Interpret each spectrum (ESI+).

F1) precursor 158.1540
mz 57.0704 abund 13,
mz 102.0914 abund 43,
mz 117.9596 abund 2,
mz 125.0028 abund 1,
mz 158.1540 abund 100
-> Ion C9H20NO+, likely [M+H]+ of C9H19NO; structure open. Estimated probability 0.97. tR 274 s.
Annotated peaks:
m/z 57.0704 C4H9+
m/z 102.0914 C5H12NO+ (loss of C4H8)
m/z 158.1540 C9H20NO+ (precursor)

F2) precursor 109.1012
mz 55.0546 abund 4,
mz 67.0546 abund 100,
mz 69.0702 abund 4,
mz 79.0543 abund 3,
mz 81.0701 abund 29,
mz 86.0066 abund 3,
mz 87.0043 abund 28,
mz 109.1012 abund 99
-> The ion is C8H13+. Estimated probability 1.00. tR 276 s.
Annotated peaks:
m/z 55.0546 C4H7+ (loss of C4H6)
m/z 67.0546 C5H7+ (loss of C3H6)
m/z 69.0702 C5H9+ (loss of C3H4)
m/z 81.0701 C6H9+ (loss of C2H4)
m/z 109.1012 C8H13+ (precursor)

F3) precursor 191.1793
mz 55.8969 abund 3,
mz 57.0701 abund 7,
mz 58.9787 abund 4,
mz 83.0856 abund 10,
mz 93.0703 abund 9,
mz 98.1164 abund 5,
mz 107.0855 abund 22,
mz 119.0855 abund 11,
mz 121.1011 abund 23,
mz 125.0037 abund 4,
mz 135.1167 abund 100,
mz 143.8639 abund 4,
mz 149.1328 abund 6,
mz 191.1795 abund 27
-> The ion is C14H23+. Estimated probability 1.00. tR 329 s.
Annotated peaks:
m/z 57.0701 C4H9+
m/z 83.0856 C6H11+
m/z 93.0703 C7H9+ (loss of C7H14)
m/z 107.0855 C8H11+ (loss of C6H12)
m/z 119.0855 C9H11+ (loss of C5H12)
m/z 121.1011 C9H13+ (loss of C5H10)
m/z 135.1167 C10H15+ (loss of C4H8)
m/z 149.1328 C11H17+ (loss of C3H6)
m/z 191.1795 C14H23+ (precursor)

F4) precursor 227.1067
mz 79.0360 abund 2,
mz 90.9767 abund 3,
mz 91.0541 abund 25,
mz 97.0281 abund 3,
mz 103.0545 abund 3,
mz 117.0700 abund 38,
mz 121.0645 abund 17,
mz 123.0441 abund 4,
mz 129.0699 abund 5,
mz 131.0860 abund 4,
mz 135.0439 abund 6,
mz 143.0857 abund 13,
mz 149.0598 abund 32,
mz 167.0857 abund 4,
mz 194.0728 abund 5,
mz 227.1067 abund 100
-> The ion is C15H15O2+. Estimated probability 1.00. tR 330 s.
Annotated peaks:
m/z 91.0541 C7H7+
m/z 97.0281 C5H5O2+
m/z 103.0545 C8H7+
m/z 117.0700 C9H9+
m/z 121.0645 C8H9O+
m/z 123.0441 C7H7O2+
m/z 129.0699 C10H9+ (loss of C5H6O2)
m/z 131.0860 C10H11+ (loss of C5H4O2)
m/z 135.0439 C8H7O2+ (loss of C7H8)
m/z 143.0857 C11H11+ (loss of C4H4O2)
m/z 149.0598 C9H9O2+ (loss of C6H6)
m/z 167.0857 C13H11+ (loss of C2H4O2)
m/z 194.0728 C14H10O+•
m/z 227.1067 C15H15O2+ (precursor)

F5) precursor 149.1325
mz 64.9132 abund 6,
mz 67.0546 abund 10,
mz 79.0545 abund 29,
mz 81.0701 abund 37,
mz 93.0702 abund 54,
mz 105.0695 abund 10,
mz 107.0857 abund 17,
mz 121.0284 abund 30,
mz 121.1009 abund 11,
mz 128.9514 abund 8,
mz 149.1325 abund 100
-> The ion is C11H17+. Estimated probability 1.00. tR 338 s.
Annotated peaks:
m/z 67.0546 C5H7+ (loss of C6H10)
m/z 79.0545 C6H7+ (loss of C5H10)
m/z 81.0701 C6H9+ (loss of C5H8)
m/z 93.0702 C7H9+ (loss of C4H8)
m/z 105.0695 C8H9+ (loss of C3H8)
m/z 107.0857 C8H11+ (loss of C3H6)
m/z 121.1009 C9H13+ (loss of C2H4)
m/z 149.1325 C11H17+ (precursor)

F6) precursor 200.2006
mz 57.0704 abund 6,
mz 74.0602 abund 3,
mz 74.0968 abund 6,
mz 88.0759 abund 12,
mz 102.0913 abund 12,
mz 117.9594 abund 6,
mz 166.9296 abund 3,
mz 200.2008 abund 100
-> Ion C12H26NO+, likely [M+H]+ of C12H25NO; structure open. Estimated probability 0.97. tR 358 s.
Annotated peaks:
m/z 57.0704 C4H9+
m/z 74.0602 C3H8NO+
m/z 74.0968 C4H12N+
m/z 88.0759 C4H10NO+
m/z 102.0913 C5H12NO+ (loss of C7H14)
m/z 200.2008 C12H26NO+ (precursor)
Possible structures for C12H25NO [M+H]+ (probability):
0.09 N,N-diethyloctanamide, CCCCCCCC(=O)N(CC)CC
0.07 Dodecanamide, CCCCCCCCCCCC(N)=O
0.84 not listed

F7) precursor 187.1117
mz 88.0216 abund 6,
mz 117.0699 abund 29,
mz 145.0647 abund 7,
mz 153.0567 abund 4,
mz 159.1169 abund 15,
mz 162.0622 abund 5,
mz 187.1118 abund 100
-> The ion is C13H15O+. Estimated probability 1.00. tR 363 s.
Annotated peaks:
m/z 117.0699 C9H9+ (loss of C4H6O)
m/z 145.0647 C10H9O+ (loss of C3H6)
m/z 159.1169 C12H15+ (loss of CO)
m/z 187.1118 C13H15O+ (precursor)

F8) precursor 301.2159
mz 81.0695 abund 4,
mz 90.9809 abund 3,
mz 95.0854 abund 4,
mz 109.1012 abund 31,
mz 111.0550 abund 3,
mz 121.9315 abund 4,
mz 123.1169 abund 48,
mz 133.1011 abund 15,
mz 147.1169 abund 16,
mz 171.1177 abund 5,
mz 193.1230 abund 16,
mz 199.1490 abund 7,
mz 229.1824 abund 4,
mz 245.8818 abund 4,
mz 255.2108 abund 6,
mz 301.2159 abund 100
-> The ion is C20H29O2+. Likely class: Prenol lipids. Estimated probability 1.00. tR 375 s.
Annotated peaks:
m/z 81.0695 C6H9+
m/z 95.0854 C7H11+
m/z 109.1012 C8H13+
m/z 123.1169 C9H15+
m/z 133.1011 C10H13+
m/z 147.1169 C11H15+
m/z 171.1177 C13H15+
m/z 193.1230 C12H17O2+
m/z 199.1490 C15H19+
m/z 255.2108 C19H27+ (loss of CH2O2)
m/z 301.2159 C20H29O2+ (precursor)

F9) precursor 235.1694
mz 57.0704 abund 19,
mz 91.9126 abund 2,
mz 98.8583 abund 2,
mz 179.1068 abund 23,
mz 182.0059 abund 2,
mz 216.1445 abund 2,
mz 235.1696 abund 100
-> Ion C15H23O2+, likely [M+H]+ of C15H22O2; structure open. Estimated probability 0.95. tR 379 s.
Annotated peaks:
m/z 57.0704 C4H9+
m/z 179.1068 C11H15O2+ (loss of C4H8)
m/z 235.1696 C15H23O2+ (precursor)
Possible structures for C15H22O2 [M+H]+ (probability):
0.30 3,5-Ditert-butyl-4-hydroxybenzaldehyde, CC(C)(C)c1cc(C=O)cc(C(C)(C)C)c1O
0.06 3,5-Di-tert-butylsalicylaldehyde, CC(C)(C)c1cc(C=O)c(O)c(C(C)(C)C)c1
0.04 1-(4-butoxyphenyl)pentan-1-one, CCCCOc1ccc(C(=O)CCCC)cc1
0.60 not listed

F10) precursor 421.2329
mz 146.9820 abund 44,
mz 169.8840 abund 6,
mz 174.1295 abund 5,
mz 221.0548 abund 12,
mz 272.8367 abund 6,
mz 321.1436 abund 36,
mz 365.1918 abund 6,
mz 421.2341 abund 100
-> Ion C18H39NaO7P+, likely [M+Na]+ of C18H39O7P; structure open. Likely class: Organic phosphoric acids and derivatives. Estimated probability 0.97. tR 392 s.
Annotated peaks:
m/z 146.9820 C2H5NaO4P+
m/z 221.0548 C6H15NaO5P+
m/z 321.1436 C12H27NaO6P+
m/z 421.2341 C18H39NaO7P+ (precursor)
Possible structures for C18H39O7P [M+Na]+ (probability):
0.17 Tri(butoxyethyl)phosphate, CCCCOCCOP(=O)(OCCOCCCC)OCCOCCCC
0.83 not listed

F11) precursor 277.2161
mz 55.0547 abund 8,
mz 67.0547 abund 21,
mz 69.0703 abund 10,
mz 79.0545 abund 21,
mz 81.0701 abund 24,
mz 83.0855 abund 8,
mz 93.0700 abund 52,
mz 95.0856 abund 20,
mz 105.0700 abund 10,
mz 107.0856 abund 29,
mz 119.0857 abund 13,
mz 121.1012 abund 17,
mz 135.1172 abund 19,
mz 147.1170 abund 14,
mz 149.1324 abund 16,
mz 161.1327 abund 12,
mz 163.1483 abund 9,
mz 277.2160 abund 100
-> The ion is C18H29O2+. Estimated probability 1.00. tR 400 s.
Annotated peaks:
m/z 55.0547 C4H7+
m/z 67.0547 C5H7+
m/z 69.0703 C5H9+
m/z 79.0545 C6H7+
m/z 81.0701 C6H9+
m/z 83.0855 C6H11+
m/z 93.0700 C7H9+
m/z 95.0856 C7H11+
m/z 105.0700 C8H9+
m/z 107.0856 C8H11+
m/z 119.0857 C9H11+
m/z 121.1012 C9H13+
m/z 135.1172 C10H15+
m/z 147.1170 C11H15+
m/z 149.1324 C11H17+
m/z 161.1327 C12H17+
m/z 163.1483 C12H19+
m/z 277.2160 C18H29O2+ (precursor)

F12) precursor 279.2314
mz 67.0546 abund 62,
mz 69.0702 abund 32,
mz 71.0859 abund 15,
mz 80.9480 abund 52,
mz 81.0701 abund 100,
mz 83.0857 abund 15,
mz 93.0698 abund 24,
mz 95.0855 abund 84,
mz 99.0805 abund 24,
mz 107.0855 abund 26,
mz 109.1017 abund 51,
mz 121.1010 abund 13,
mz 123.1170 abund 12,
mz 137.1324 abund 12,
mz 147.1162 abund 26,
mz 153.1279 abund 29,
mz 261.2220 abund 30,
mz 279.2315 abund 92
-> The ion is C18H31O2+. Likely class: Fatty Acyls. Estimated probability 1.00. tR 413 s.
Annotated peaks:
m/z 67.0546 C5H7+
m/z 69.0702 C5H9+
m/z 71.0859 C5H11+
m/z 81.0701 C6H9+
m/z 83.0857 C6H11+
m/z 93.0698 C7H9+
m/z 95.0855 C7H11+
m/z 99.0805 C6H11O+
m/z 107.0855 C8H11+
m/z 109.1017 C8H13+
m/z 121.1010 C9H13+
m/z 123.1170 C9H15+
m/z 137.1324 C10H17+
m/z 147.1162 C11H15+
m/z 153.1279 C10H17O+
m/z 261.2220 C18H29O+ (loss of H2O)
m/z 279.2315 C18H31O2+ (precursor)

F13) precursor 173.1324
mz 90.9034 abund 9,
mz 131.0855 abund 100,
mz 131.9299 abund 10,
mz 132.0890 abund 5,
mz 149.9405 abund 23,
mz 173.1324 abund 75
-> The ion is C13H17+. Estimated probability 0.91. tR 417 s.
Annotated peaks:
m/z 131.0855 C10H11+ (loss of C3H6)
m/z 173.1324 C13H17+ (precursor)

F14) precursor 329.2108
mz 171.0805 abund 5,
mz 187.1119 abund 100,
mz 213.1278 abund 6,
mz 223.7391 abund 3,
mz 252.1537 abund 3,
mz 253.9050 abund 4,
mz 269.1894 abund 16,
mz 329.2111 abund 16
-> The ion is C21H29O3+. Likely class: Prenol lipids. Estimated probability 1.00. tR 423 s.
Annotated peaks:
m/z 171.0805 C12H11O+
m/z 187.1119 C13H15O+
m/z 213.1278 C15H17O+
m/z 269.1894 C19H25O+ (loss of C2H4O2)
m/z 329.2111 C21H29O3+ (precursor)

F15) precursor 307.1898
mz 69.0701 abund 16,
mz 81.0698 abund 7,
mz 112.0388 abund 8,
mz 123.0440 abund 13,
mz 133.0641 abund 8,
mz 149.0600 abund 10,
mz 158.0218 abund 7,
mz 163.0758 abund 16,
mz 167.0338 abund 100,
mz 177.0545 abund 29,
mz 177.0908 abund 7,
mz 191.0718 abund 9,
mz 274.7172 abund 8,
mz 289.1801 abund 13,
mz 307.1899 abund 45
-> The ion is C18H27O4+. Estimated probability 0.99. tR 445 s.
Annotated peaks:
m/z 69.0701 C5H9+
m/z 81.0698 C6H9+
m/z 123.0440 C7H7O2+
m/z 133.0641 C9H9O+
m/z 149.0600 C9H9O2+
m/z 163.0758 C10H11O2+
m/z 167.0338 C8H7O4+
m/z 177.0545 C10H9O3+
m/z 177.0908 C11H13O2+
m/z 289.1801 C18H25O3+ (loss of H2O)
m/z 307.1899 C18H27O4+ (precursor)

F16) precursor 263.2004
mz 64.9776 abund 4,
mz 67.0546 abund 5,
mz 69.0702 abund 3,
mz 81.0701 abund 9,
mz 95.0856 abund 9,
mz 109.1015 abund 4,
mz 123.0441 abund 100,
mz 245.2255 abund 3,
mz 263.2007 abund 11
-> The ion is C17H27O2+. Estimated probability 0.98. tR 446 s.
Annotated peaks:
m/z 67.0546 C5H7+
m/z 81.0701 C6H9+
m/z 95.0856 C7H11+
m/z 123.0441 C7H7O2+
m/z 263.2007 C17H27O2+ (precursor)

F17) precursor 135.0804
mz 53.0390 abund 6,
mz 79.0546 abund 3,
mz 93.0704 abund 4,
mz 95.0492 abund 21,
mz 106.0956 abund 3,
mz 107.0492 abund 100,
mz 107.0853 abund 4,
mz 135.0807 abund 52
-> The ion is C9H11O+. Likely class: Phenol ethers. Estimated probability 1.00. tR 446 s.
Annotated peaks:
m/z 53.0390 C4H5+ (loss of C5H6O)
m/z 93.0704 C7H9+ (loss of C2H2O)
m/z 95.0492 C6H7O+ (loss of C3H4)
m/z 107.0492 C7H7O+ (loss of C2H4)
m/z 135.0807 C9H11O+ (precursor)

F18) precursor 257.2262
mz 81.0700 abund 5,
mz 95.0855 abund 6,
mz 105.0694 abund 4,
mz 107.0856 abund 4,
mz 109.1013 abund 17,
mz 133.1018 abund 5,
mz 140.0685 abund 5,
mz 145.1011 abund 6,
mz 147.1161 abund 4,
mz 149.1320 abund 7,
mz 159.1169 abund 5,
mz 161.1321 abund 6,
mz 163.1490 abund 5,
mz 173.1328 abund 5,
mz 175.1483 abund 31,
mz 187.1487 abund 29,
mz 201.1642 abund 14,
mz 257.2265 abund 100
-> The ion is C19H29+. Estimated probability 1.00. tR 450 s.
Annotated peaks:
m/z 81.0700 C6H9+
m/z 95.0855 C7H11+
m/z 105.0694 C8H9+
m/z 107.0856 C8H11+
m/z 109.1013 C8H13+
m/z 133.1018 C10H13+
m/z 145.1011 C11H13+
m/z 147.1161 C11H15+
m/z 149.1320 C11H17+
m/z 159.1169 C12H15+ (loss of C7H14)
m/z 161.1321 C12H17+ (loss of C7H12)
m/z 163.1490 C12H19+ (loss of C7H10)
m/z 173.1328 C13H17+ (loss of C6H12)
m/z 175.1483 C13H19+ (loss of C6H10)
m/z 187.1487 C14H19+ (loss of C5H10)
m/z 201.1642 C15H21+ (loss of C4H8)
m/z 257.2265 C19H29+ (precursor)

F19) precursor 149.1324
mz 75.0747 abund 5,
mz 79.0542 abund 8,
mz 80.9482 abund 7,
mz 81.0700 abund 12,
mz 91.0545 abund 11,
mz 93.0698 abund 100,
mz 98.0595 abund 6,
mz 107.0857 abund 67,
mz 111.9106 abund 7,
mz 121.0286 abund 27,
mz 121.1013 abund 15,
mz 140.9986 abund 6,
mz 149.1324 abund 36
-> The ion is C11H17+. Estimated probability 1.00. tR 451 s.
Annotated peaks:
m/z 79.0542 C6H7+ (loss of C5H10)
m/z 81.0700 C6H9+ (loss of C5H8)
m/z 91.0545 C7H7+ (loss of C4H10)
m/z 93.0698 C7H9+ (loss of C4H8)
m/z 107.0857 C8H11+ (loss of C3H6)
m/z 121.1013 C9H13+ (loss of C2H4)
m/z 149.1324 C11H17+ (precursor)

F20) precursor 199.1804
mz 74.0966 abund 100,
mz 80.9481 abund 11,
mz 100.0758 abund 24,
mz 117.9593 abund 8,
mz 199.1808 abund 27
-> Ion C11H23N2O+, likely [M+H]+ of C11H22N2O; structure open. Likely class: Organic carbonic acids and derivatives. Estimated probability 0.98. tR 500 s.
Annotated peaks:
m/z 74.0966 C4H12N+
m/z 100.0758 C5H10NO+ (loss of C6H13N)
m/z 199.1808 C11H23N2O+ (precursor)
Possible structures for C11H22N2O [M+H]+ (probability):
0.27 3-cyclohexyl-1,1-diethylurea, CCN(CC)C(=O)NC1CCCCC1
0.73 not listed

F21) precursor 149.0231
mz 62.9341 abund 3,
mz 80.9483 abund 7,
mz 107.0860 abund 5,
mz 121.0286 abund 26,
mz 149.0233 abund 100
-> The ion is C8H5O3+. Estimated probability 0.93. tR 515 s.
Annotated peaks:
m/z 121.0286 C7H5O2+ (loss of CO)
m/z 149.0233 C8H5O3+ (precursor)

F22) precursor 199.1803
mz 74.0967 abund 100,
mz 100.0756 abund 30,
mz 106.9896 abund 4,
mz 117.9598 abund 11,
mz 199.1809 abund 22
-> Ion C11H23N2O+, likely [M+H]+ of C11H22N2O; structure open. Estimated probability 0.98. tR 530 s.
Annotated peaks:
m/z 74.0967 C4H12N+
m/z 100.0756 C5H10NO+ (loss of C6H13N)
m/z 199.1809 C11H23N2O+ (precursor)
Possible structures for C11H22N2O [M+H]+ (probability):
0.27 3-cyclohexyl-1,1-diethylurea, CCN(CC)C(=O)NC1CCCCC1
0.73 not listed

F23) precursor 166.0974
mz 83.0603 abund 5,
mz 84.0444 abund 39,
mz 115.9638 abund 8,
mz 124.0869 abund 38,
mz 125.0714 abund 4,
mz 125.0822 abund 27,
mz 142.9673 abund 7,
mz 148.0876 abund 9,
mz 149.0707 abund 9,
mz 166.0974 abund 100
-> The ion is C8H12N3O+. Estimated probability 1.00. tR 702 s.
Annotated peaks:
m/z 83.0603 C4H7N2+ (loss of C4H5NO)
m/z 84.0444 C4H6NO+ (loss of C4H6N2)
m/z 124.0869 C6H10N3+ (loss of C2H2O)
m/z 125.0714 C6H9N2O+ (loss of C2H3N)
m/z 148.0876 C8H10N3+ (loss of H2O)
m/z 149.0707 C8H9N2O+ (loss of NH3)
m/z 166.0974 C8H12N3O+ (precursor)

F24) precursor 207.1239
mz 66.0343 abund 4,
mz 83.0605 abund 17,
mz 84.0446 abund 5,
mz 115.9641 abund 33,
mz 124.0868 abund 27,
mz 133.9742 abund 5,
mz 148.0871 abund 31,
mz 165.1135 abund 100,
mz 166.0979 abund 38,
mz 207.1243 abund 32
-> The ion is C10H15N4O+. Estimated probability 0.95. tR 703 s.
Annotated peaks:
m/z 83.0605 C4H7N2+
m/z 84.0446 C4H6NO+
m/z 124.0868 C6H10N3+ (loss of C4H5NO)
m/z 148.0871 C8H10N3+ (loss of C2H5NO)
m/z 165.1135 C8H13N4+ (loss of C2H2O)
m/z 166.0979 C8H12N3O+ (loss of C2H3N)
m/z 207.1243 C10H15N4O+ (precursor)

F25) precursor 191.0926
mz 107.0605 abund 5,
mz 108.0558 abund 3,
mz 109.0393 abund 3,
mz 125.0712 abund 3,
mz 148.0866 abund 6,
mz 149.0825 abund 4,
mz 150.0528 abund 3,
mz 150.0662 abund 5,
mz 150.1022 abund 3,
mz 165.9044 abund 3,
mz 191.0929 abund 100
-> The ion is C9H11N4O+. Estimated probability 1.00. tR 704 s.
Annotated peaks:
m/z 107.0605 C6H7N2+ (loss of C3H4N2O)
m/z 108.0558 C5H6N3+ (loss of C4H5NO)
m/z 109.0393 C5H5N2O+ (loss of C4H6N2)
m/z 125.0712 C6H9N2O+ (loss of C3H2N2)
m/z 148.0866 C8H10N3+ (loss of HNCO)
m/z 149.0825 C7H9N4+ (loss of C2H2O)
m/z 150.0528 C6H6N4O+•
m/z 150.0662 C7H8N3O+ (loss of C2H3N)
m/z 191.0929 C9H11N4O+ (precursor)

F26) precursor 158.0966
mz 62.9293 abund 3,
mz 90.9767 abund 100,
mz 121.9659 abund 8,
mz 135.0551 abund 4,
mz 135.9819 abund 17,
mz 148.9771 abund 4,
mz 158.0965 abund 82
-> Not annotated. tR 707 s.

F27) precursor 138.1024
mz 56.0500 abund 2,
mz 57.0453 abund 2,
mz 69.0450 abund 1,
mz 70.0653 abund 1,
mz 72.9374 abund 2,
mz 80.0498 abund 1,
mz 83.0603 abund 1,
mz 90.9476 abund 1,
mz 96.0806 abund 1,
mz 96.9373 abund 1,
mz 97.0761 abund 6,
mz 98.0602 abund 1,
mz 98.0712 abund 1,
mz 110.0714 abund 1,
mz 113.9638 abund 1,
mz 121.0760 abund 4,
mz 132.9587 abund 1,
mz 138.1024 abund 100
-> The ion is C7H12N3+. Estimated probability 0.99. tR 707 s.
Annotated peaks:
m/z 56.0500 C3H6N+ (loss of C4H6N2)
m/z 57.0453 C2H5N2+ (loss of C5H7N)
m/z 69.0450 C3H5N2+ (loss of C4H7N)
m/z 70.0653 C4H8N+ (loss of C3H4N2)
m/z 80.0498 C5H6N+ (loss of C2H6N2)
m/z 83.0603 C4H7N2+ (loss of C3H5N)
m/z 96.0806 C6H10N+ (loss of CH2N2)
m/z 97.0761 C5H9N2+ (loss of C2H3N)
m/z 98.0712 C4H8N3+ (loss of C3H4)
m/z 110.0714 C5H8N3+ (loss of C2H4)
m/z 121.0760 C7H9N2+ (loss of NH3)
m/z 138.1024 C7H12N3+ (precursor)

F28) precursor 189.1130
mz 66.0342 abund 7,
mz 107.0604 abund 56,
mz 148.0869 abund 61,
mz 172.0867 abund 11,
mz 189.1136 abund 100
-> The ion is C10H13N4+. Estimated probability 0.99. tR 708 s.
Annotated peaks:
m/z 66.0342 C4H4N+
m/z 107.0604 C6H7N2+ (loss of C4H6N2)
m/z 148.0869 C8H10N3+ (loss of C2H3N)
m/z 172.0867 C10H10N3+ (loss of NH3)
m/z 189.1136 C10H13N4+ (precursor)

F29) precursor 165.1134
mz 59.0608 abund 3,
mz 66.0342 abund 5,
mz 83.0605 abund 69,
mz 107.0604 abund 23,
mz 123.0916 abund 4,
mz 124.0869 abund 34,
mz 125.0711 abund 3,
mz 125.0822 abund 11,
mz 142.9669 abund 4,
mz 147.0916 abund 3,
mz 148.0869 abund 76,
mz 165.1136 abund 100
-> The ion is C8H13N4+. Estimated probability 1.00. tR 708 s.
Annotated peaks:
m/z 66.0342 C4H4N+ (loss of C4H9N3)
m/z 83.0605 C4H7N2+ (loss of C4H6N2)
m/z 107.0604 C6H7N2+ (loss of C2H6N2)
m/z 123.0916 C7H11N2+ (loss of CH2N2)
m/z 124.0869 C6H10N3+ (loss of C2H3N)
m/z 125.0822 C5H9N4+ (loss of C3H4)
m/z 148.0869 C8H10N3+ (loss of NH3)
m/z 165.1136 C8H13N4+ (precursor)

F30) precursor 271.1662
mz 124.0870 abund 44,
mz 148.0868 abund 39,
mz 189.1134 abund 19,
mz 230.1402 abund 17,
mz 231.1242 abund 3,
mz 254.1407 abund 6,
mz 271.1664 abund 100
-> Tentative composition C14H19N6+. Estimated probability 0.58. tR 709 s.
Annotated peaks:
m/z 124.0870 C6H10N3+
m/z 148.0868 C8H10N3+
m/z 189.1134 C10H13N4+ (loss of C4H6N2)
m/z 230.1402 C12H16N5+ (loss of C2H3N)
m/z 254.1407 C14H16N5+ (loss of NH3)
m/z 271.1664 C14H19N6+ (precursor)

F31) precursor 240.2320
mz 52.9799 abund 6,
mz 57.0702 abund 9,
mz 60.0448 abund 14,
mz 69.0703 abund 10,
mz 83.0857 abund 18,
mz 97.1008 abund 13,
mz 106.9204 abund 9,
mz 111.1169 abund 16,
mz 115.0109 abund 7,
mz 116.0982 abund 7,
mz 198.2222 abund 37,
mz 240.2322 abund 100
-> The ion is C15H30NO+. Estimated probability 1.00. tR 711 s.
Annotated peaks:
m/z 57.0702 C4H9+
m/z 60.0448 C2H6NO+
m/z 69.0703 C5H9+
m/z 83.0857 C6H11+
m/z 97.1008 C7H13+
m/z 111.1169 C8H15+
m/z 198.2222 C13H28N+ (loss of C2H2O)
m/z 240.2322 C15H30NO+ (precursor)

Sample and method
Organism or sample type: Mus musculus
MS platform: Q Exactive
Preparation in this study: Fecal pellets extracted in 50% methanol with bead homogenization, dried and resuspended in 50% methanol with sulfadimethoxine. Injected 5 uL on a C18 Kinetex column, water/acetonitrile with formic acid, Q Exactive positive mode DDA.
Run details: latitude and longitude as deposited: 40.10 N, 107.25 W; social defeat: SD; treatment: vehicle (borate-buffered saline); strain: C57BL/6N; method: C18 reverse phase, positive mode, Q Exactive; time: day -1; material: feces; setting: normal light:dark cycle
Dataset: ONR Primary - Stool
MassIVE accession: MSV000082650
